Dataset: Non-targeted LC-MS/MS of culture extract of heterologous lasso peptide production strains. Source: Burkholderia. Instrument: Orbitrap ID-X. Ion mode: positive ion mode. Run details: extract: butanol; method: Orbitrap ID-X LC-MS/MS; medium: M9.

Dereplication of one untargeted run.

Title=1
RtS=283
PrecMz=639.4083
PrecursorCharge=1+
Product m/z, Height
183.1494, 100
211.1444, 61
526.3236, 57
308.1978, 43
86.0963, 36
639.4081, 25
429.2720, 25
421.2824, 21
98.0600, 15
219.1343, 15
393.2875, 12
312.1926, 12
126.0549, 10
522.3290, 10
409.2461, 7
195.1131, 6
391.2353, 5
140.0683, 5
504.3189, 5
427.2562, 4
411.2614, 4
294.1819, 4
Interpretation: Likely formula C31H54N6O8 ([M+H]+, ion C31H55N6O8+).
Fragment ions: 86.0963 C5H12N+; 98.0600 C5H8NO+; 126.0549 C6H8NO2+; 183.1494 C10H19N2O+; 195.1131 C10H15N2O2+; 211.1444 C11H19N2O2+; 294.1819 C15H24N3O3+; 308.1978 C16H26N3O3+; 312.1926 C15H26N3O4+; 504.3189 C26H42N5O5+; 522.3290 C26H44N5O6+; 526.3236 C25H44N5O7+; 639.4081 C31H55N6O8+ (precursor)

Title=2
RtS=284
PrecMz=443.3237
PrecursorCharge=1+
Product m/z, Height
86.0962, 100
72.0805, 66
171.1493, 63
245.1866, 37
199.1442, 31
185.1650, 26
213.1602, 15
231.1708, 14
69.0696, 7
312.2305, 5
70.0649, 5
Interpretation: Likely formula C22H42N4O5 ([M+H]+, ion C22H43N4O5+).
Fragment ions: 69.0696 C5H9+; 70.0649 C4H8N+; 72.0805 C4H10N+; 86.0962 C5H12N+; 171.1493 C9H19N2O+; 185.1650 C10H21N2O+; 199.1442 C10H19N2O2+; 213.1602 C11H21N2O2+; 231.1708 C11H23N2O3+; 245.1866 C12H25N2O3+

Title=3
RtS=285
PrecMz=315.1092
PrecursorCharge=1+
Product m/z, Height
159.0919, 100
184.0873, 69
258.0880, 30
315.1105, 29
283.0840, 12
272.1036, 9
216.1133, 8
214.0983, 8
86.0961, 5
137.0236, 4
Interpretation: Likely formula C15H14N4O4 ([M+H]+, ion C15H15N4O4+).
Fragment ions: 137.0236 C7H5O3+; 159.0919 C10H11N2+; 184.0873 C11H10N3+; 214.0983 C12H12N3O+; 216.1133 C12H14N3O+; 258.0880 C13H12N3O3+; 272.1036 C14H14N3O3+; 315.1105 C15H15N4O4+ (precursor)

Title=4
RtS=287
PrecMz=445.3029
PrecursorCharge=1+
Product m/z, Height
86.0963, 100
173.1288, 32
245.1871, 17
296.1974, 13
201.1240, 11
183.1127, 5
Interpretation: Likely formula C21H40N4O6 ([M+H]+, ion C21H41N4O6+).
Fragment ions: 86.0963 C5H12N+; 173.1288 C8H17N2O2+; 183.1127 C9H15N2O2+; 201.1240 C9H17N2O3+; 296.1974 C15H26N3O3+

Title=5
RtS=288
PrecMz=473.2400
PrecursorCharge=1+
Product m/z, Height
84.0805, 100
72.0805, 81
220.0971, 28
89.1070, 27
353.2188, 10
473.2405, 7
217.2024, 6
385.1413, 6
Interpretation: Likely formula C24H32N4O6 ([M+H]+, ion C24H33N4O6+).
Fragment ions: 72.0805 C4H10N+; 84.0805 C5H10N+; 89.1070 C4H13N2+; 217.2024 C10H25N4O+; 220.0971 C12H14NO3+; 353.2188 C17H29N4O4+; 473.2405 C24H33N4O6+ (precursor)
Chance of each structure for C24H32N4O6 [M+H]+: NCCCCNC(=O)C(CCCCNC(=O)c1ccccc1O)NC(=O)c1cccc(O)c1O (in silico), p=0.16; NCCCCNC(=O)C(CCCCNC(=O)c1cccc(O)c1O)NC(=O)c1ccccc1O (in silico), p=0.05; other, p=0.79

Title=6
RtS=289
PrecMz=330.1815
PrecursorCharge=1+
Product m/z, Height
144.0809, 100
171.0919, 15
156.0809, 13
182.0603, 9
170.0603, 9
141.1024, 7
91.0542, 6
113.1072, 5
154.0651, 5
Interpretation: Likely formula C18H23N3O3 ([M+H]+, ion C18H24N3O3+). Class: Carboxylic acids and derivatives.
Fragment ions: 91.0542 C7H7+; 113.1072 C6H13N2+; 141.1024 C7H13N2O+; 144.0809 C10H10N+; 154.0651 C11H8N+; 156.0809 C11H10N+; 170.0603 C11H8NO+; 171.0919 C11H11N2+; 182.0603 C12H8NO+
Chance of each structure for C18H23N3O3 [M+H]+: CC(C)CC(NC(=O)C1Cc2c([nH]c3ccccc23)CN1)C(=O)O (in silico), p=0.10; CCC(C)C(NC(=O)C1Cc2c([nH]c3ccccc23)CN1)C(=O)O (in silico), p=0.03; other, p=0.87

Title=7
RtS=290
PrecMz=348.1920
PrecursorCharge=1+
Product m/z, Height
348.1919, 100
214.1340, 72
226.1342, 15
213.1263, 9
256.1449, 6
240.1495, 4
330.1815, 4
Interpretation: Composition C18H26N3O4+; not identified further. This ion alone may not settle the call.
Fragment ions: 214.1340 C13H16N3+; 226.1342 C14H16N3+; 240.1495 C15H18N3+; 256.1449 C15H18N3O+; 330.1815 C18H24N3O3+; 348.1919 C18H26N3O4+ (precursor)

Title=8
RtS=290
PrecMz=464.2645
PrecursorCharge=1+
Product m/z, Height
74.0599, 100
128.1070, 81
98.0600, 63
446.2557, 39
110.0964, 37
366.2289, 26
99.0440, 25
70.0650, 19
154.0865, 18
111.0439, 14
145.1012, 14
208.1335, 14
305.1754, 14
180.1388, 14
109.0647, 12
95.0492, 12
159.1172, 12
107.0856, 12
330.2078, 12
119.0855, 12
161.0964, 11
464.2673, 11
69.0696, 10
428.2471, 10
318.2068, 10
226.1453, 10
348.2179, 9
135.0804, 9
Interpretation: Composition C25H38NO7+; not identified further.
Fragment ions: 69.0696 C5H9+; 70.0650 C4H8N+; 74.0599 C3H8NO+; 95.0492 C6H7O+; 98.0600 C5H8NO+; 99.0440 C5H7O2+; 107.0856 C8H11+; 109.0647 C7H9O+; 110.0964 C7H12N+; 111.0439 C6H7O2+; 119.0855 C9H11+; 128.1070 C7H14NO+; 135.0804 C9H11O+; 145.1012 C11H13+; 154.0865 C8H12NO2+; 159.1172 C12H15+; 161.0964 C11H13O+; 180.1388 C11H18NO+; 208.1335 C12H18NO2+; 305.1754 C18H25O4+; 318.2068 C19H28NO3+; 330.2078 C20H28NO3+; 348.2179 C20H30NO4+; 366.2289 C20H32NO5+; 464.2673 C25H38NO7+ (precursor)

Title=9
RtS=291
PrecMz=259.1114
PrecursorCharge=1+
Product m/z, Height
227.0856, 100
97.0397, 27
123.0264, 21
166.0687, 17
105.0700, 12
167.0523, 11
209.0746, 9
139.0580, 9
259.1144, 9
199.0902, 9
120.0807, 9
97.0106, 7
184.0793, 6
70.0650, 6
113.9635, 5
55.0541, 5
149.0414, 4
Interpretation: Level 3: C11H18N2O3S | [M+H]+ | COC(=O)CCCCC1SCC2NC(=O)NC21 or isomer.
Fragment ions: 97.0106 C5H5S+; 97.0397 C4H5N2O+; 105.0700 C8H9+; 123.0264 C7H7S+; 139.0580 C8H11S+; 149.0414 C9H9S+; 166.0687 C9H12NS+; 167.0523 C9H11OS+; 184.0793 C9H14NOS+; 199.0902 C9H15N2OS+; 209.0746 C10H13N2OS+; 227.0856 C10H15N2O2S+

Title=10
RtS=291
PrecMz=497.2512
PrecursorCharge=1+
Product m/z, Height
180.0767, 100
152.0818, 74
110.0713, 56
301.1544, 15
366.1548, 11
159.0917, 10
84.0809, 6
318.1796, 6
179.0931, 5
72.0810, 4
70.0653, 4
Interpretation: Likely formula C25H32N6O5 ([M+H]+, ion C25H33N6O5+).
Fragment ions: 70.0653 C4H8N+; 72.0810 C4H10N+; 84.0809 C5H10N+; 110.0713 C5H8N3+; 152.0818 C7H10N3O+; 159.0917 C10H11N2+; 179.0931 C8H11N4O+; 180.0767 C8H10N3O2+; 301.1544 C17H21N2O3+; 366.1548 C19H20N5O3+

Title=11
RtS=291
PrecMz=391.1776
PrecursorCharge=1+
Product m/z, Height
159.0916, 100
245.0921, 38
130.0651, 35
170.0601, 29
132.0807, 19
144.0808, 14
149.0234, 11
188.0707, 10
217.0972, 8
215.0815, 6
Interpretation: [M+H]+, C22H22N4O3, NC(Cc1c[nH]c2ccccc12)C(=O)NC(Cc1c[nH]c2ccccc12)C(=O)O, H-trp-trp-oh [level 2].
Fragment ions: 130.0651 C9H8N+ indolylmethyl (quinolinium); 132.0807 C9H10N+; 144.0808 C10H10N+; 149.0234 C8H5O3+; 159.0916 C10H11N2+ tryptophan immonium; 170.0601 C11H8NO+; 188.0707 C11H10NO2+; 215.0815 C12H11N2O2+; 217.0972 C12H13N2O2+; 245.0921 C13H13N2O3+

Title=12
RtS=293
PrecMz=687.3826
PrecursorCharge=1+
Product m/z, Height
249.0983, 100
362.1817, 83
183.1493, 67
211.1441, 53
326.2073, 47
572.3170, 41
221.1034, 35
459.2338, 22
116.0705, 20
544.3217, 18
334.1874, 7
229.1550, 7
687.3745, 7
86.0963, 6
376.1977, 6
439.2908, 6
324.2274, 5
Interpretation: Likely formula C33H50N8O8 ([M+H]+, ion C33H51N8O8+).
Fragment ions: 86.0963 C5H12N+; 116.0705 C5H10NO2+; 183.1493 C10H19N2O+; 211.1441 C11H19N2O2+; 221.1034 C10H13N4O2+; 229.1550 C11H21N2O3+; 249.0983 C11H13N4O3+; 324.2274 C17H30N3O3+; 459.2338 C22H31N6O5+; 572.3170 C28H42N7O6+; 687.3745 C33H51N8O8+ (precursor)
Chance of each structure for C33H50N8O8 [M+H]+: CC(C)CC(NC(=O)C1CCCN1C(=O)C(CC(C)C)NC(=O)C(Cc1cnc[nH]1)NC(=O)C1CCC(=O)N1)C(=O)N1CCCC1C(=O)O (in silico), p=0.07; CCC(C)C(NC(=O)C1CCCN1C(=O)C(CC(C)C)NC(=O)C(Cc1cnc[nH]1)NC(=O)C1CCC(=O)N1)C(=O)N1CCCC1C(=O)O (in silico), p=0.05; other, p=0.88

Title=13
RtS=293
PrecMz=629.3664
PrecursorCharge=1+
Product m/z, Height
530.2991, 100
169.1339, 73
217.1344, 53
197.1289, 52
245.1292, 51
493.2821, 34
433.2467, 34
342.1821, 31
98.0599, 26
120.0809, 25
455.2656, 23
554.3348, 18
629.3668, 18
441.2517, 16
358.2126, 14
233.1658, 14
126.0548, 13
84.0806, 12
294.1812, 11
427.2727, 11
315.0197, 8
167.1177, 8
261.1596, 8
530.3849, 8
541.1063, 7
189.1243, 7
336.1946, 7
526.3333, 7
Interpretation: Likely formula C32H48N6O7 ([M+H]+, ion C32H49N6O7+).
Fragment ions: 84.0806 C5H10N+; 98.0599 C5H8NO+; 120.0809 C8H10N+; 126.0548 C6H8NO2+; 167.1177 C9H15N2O+; 169.1339 C9H17N2O+; 189.1243 C8H17N2O3+; 197.1289 C10H17N2O2+; 217.1344 C13H17N2O+; 233.1658 C14H21N2O+; 245.1292 C14H17N2O2+; 261.1596 C15H21N2O2+; 294.1812 C15H24N3O3+; 342.1821 C19H24N3O3+; 358.2126 C20H28N3O3+; 427.2727 C29H35N2O+; 441.2517 C29H33N2O2+; 455.2656 C25H35N4O4+; 629.3668 C32H49N6O7+ (precursor)
Chance of each structure for C32H48N6O7 [M+H]+: CC(C)CC(NC(=O)C(Cc1ccccc1)NC(=O)C1CCCN1C(=O)C1CCCN1C(=O)C(N)C(C)C)C(=O)NCC(=O)O (in silico), p=0.12; CCC(C)C(NC(=O)C(Cc1ccccc1)NC(=O)C1CCCN1C(=O)C1CCCN1C(=O)C(N)C(C)C)C(=O)NCC(=O)O (in silico), p=0.05; other, p=0.83

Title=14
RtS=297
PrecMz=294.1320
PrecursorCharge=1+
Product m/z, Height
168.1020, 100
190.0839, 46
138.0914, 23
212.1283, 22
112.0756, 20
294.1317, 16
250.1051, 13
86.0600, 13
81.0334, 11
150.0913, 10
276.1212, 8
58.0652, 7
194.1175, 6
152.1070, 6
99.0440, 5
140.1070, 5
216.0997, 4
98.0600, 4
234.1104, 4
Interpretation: Composition C13H21NNaO5+; not identified further. This ion alone may not settle the call.
Fragment ions: 58.0652 C3H8N+; 81.0334 C5H5O+; 86.0600 C4H8NO+; 98.0600 C5H8NO+; 99.0440 C5H7O2+; 112.0756 C6H10NO+; 138.0914 C8H12NO+; 140.1070 C8H14NO+; 150.0913 C9H12NO+; 152.1070 C9H14NO+; 168.1020 C9H14NO2+; 190.0839 C9H13NNaO2+; 194.1175 C11H16NO2+; 212.1283 C11H18NO3+; 216.0997 C11H15NNaO2+; 234.1104 C11H17NNaO3+; 250.1051 C11H17NNaO4+; 276.1212 C13H19NNaO4+; 294.1317 C13H21NNaO5+ (precursor)

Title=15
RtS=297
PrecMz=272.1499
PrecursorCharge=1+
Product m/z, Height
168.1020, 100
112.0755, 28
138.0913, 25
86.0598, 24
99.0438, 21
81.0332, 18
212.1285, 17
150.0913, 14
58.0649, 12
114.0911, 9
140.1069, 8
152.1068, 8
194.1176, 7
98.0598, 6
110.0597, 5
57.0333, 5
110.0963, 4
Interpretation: Composition C13H22NO5+; not identified further.
Fragment ions: 57.0333 C3H5O+; 58.0649 C3H8N+; 81.0332 C5H5O+; 86.0598 C4H8NO+; 98.0598 C5H8NO+; 99.0438 C5H7O2+; 110.0597 C6H8NO+; 110.0963 C7H12N+; 112.0755 C6H10NO+; 114.0911 C6H12NO+; 138.0913 C8H12NO+; 140.1069 C8H14NO+; 150.0913 C9H12NO+; 152.1068 C9H14NO+; 168.1020 C9H14NO2+; 194.1176 C11H16NO2+; 212.1285 C11H18NO3+

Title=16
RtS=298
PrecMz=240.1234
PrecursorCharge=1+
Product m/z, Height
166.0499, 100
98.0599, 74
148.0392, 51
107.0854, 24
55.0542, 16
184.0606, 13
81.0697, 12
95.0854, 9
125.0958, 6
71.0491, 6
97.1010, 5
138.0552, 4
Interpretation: Likely formula C12H17NO4 ([M+H]+, ion C12H18NO4+).
Fragment ions: 55.0542 C4H7+; 71.0491 C4H7O+; 81.0697 C6H9+; 95.0854 C7H11+; 97.1010 C7H13+; 98.0599 C5H8NO+; 107.0854 C8H11+; 125.0958 C8H13O+; 138.0552 C7H8NO2+; 166.0499 C8H8NO3+; 184.0606 C8H10NO4+

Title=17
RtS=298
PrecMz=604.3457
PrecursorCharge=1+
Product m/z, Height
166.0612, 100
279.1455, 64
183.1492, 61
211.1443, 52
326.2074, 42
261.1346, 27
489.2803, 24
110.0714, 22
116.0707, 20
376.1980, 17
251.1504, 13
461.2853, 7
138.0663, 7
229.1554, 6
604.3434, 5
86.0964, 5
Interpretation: Likely formula C29H45N7O7 ([M+H]+, ion C29H46N7O7+). Class: Polypeptides.
Fragment ions: 86.0964 C5H12N+; 110.0714 C5H8N3+; 116.0707 C5H10NO2+; 138.0663 C6H8N3O+; 166.0612 C7H8N3O2+; 183.1492 C10H19N2O+; 211.1443 C11H19N2O2+; 229.1554 C11H21N2O3+; 251.1504 C12H19N4O2+; 261.1346 C13H17N4O2+; 279.1455 C13H19N4O3+; 376.1980 C18H26N5O4+; 461.2853 C23H37N6O4+; 489.2803 C24H37N6O5+; 604.3434 C29H46N7O7+ (precursor)

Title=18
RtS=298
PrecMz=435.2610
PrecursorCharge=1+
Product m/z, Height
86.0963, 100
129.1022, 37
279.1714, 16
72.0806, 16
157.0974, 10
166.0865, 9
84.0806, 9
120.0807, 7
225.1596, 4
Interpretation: Likely formula C22H34N4O5 ([M+H]+, ion C22H35N4O5+). Class: Polypeptides.
Fragment ions: 72.0806 C4H10N+; 84.0806 C5H10N+; 86.0963 C5H12N+; 120.0807 C8H10N+; 129.1022 C6H13N2O+; 157.0974 C7H13N2O2+; 166.0865 C9H12NO2+; 225.1596 C12H21N2O2+; 279.1714 C15H23N2O3+
Chance of each structure for C22H34N4O5 [M+H]+: CC(C)CC(NC(=O)CNC(=O)C(N)C(C)C)C(=O)NC(Cc1ccccc1)C(=O)O (in silico), p=0.14; other, p=0.86

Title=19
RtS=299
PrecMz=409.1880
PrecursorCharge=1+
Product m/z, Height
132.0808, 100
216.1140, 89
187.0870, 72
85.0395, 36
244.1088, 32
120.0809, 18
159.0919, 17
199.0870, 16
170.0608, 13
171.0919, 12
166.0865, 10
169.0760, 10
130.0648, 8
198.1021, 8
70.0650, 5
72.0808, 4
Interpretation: Composition C22H25N4O4+; not identified further. Class: Carboxylic acids and derivatives.
Fragment ions: 70.0650 C4H8N+; 72.0808 C4H10N+; 85.0395 C3H5N2O+; 120.0809 C8H10N+; 130.0648 C9H8N+; 132.0808 C9H10N+; 159.0919 C10H11N2+; 166.0865 C9H12NO2+; 169.0760 C11H9N2+; 170.0608 C11H8NO+; 171.0919 C11H11N2+; 187.0870 C11H11N2O+; 198.1021 C12H12N3+; 199.0870 C12H11N2O+; 216.1140 C12H14N3O+; 244.1088 C13H14N3O2+

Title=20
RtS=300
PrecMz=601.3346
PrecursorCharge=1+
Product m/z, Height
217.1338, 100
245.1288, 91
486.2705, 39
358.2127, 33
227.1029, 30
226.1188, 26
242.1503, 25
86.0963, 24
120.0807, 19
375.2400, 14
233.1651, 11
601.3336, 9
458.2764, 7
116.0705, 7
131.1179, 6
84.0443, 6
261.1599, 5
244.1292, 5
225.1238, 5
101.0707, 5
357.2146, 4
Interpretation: Likely formula C30H44N6O7 ([M+H]+, ion C30H45N6O7+). Class: Polypeptides.
Fragment ions: 84.0443 C4H6NO+; 86.0963 C5H12N+; 101.0707 C4H9N2O+; 116.0705 C5H10NO2+; 120.0807 C8H10N+; 131.1179 C6H15N2O+; 217.1338 C13H17N2O+; 225.1238 C11H17N2O3+; 226.1188 C10H16N3O3+; 233.1651 C14H21N2O+; 242.1503 C11H20N3O3+; 244.1292 C10H18N3O4+; 245.1288 C14H17N2O2+; 261.1599 C15H21N2O2+; 358.2127 C20H28N3O3+; 375.2400 C20H31N4O3+; 458.2764 C24H36N5O4+; 486.2705 C25H36N5O5+; 601.3336 C30H45N6O7+ (precursor)
